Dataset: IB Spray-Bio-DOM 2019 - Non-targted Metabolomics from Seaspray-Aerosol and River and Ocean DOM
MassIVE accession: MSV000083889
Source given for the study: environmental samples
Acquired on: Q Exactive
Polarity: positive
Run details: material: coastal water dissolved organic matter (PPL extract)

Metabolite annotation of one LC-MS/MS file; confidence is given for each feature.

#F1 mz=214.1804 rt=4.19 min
214.180	100	C12H24NO2+ (precursor)
179.143	52	C12H19O+ loss of H2O + NH3
161.133	51	C12H17+ loss of 2 H2O + NH3
154.159	37	C10H20N+ loss of C2H4O2
137.133	24	C10H17+ loss of C2H7NO2
135.117	13	C10H15+ loss of C2H9NO2
119.086	12	C9H11+ loss of C3H13NO2
121.101	11	C9H13+ loss of C3H11NO2
115.076	10	C6H11O2+ loss of C6H13N
95.086	9	C7H11+
81.070	9	C6H9+
123.081	9
83.086	8	C6H11+
141.091	8	C8H13O2+ loss of C4H11N
97.065	7	C6H9O+
107.086	7	C8H11+
105.070	5	C8H9+
186.092	5
127.075	5	C7H11O2+ loss of C5H13N
196.134	4
133.101	4
109.065	4	C7H9O+
109.101	4	C8H13+
93.070	4	C7H9+
136.084	4
136.121	3
182.091	3
151.112	3	C10H15O+ loss of C2H9NO
197.154	3	C12H21O2+ loss of NH3
150.100	3
101.060	3	C5H9O2+
126.091	3	C7H12NO+ loss of C5H12O
164.080	3
108.089	3
85.065	2	C5H9O+
99.044	2	C5H7O2+
Annotation: Ion formula C12H24NO2+; adduct and structure open. Confidence 1.00.

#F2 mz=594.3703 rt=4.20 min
89.060	100	C4H9O2+
133.086	83
177.112	22	C8H17O4+
87.044	13	C4H7O2+
101.060	12
145.086	11
577.344	8	C25H53O14+ loss of NH3
189.112	5
Annotation: Level 3: related to the [M+NH4]+ ion of dodecaethylene glycol, OCCOCCOCCOCCOCCOCCOCCOCCOCCOCCOCCOCCO, with +CH2O (+30.0106 Da). Ion C25H56NO14+, neutral C25H52O14. Treat the relationship as a lead only.

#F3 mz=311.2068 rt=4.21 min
103.076	100	C5H11O2+
89.060	45	C4H9O2+
147.102	35	C7H15O3+
117.091	22	C6H13O2+
133.086	14
117.055	6	C5H9O3+
99.044	5	C5H7O2+
275.129	5
87.044	5	C4H7O2+
93.070	4	C7H9+
Annotation: Ion C14H31O7+, likely [M+H]+ of C14H30O7; structure open. Class: Organooxygen compounds. Confidence 0.96.

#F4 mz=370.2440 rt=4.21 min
89.060	100	C4H9O2+
133.086	84
117.055	79	C5H9O3+
101.060	64	C5H9O2+
115.076	63	C6H11O2+
118.058	34
103.039	30	C4H7O3+
87.044	19	C4H7O2+
97.065	18	C6H9O+
177.112	11	C8H17O4+
104.043	8
103.076	8	C5H11O2+
131.070	6	C6H11O3+
99.044	6	C5H7O2+
334.095	6
335.113	5
161.081	5	C7H13O4+
239.149	5	C10H23O6+
141.091	4	C8H13O2+
116.071	4
Annotation: Ion C16H36NO8+, likely [M+NH4]+ of C16H32O8; structure open. Confidence 0.96.

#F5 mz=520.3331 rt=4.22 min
89.060	100	C4H9O2+
133.086	73
177.112	19	C8H17O4+
87.044	10	C4H7O2+
503.306	7	C22H47O12+ loss of NH3
Annotation: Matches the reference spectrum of undecaethylene glycol. Formula C22H46O12, ion [M+NH4]+, structure OCCOCCOCCOCCOCCOCCOCCOCCOCCOCCOCCO. Compound class: Organic oxygen compounds / Organooxygen compounds.
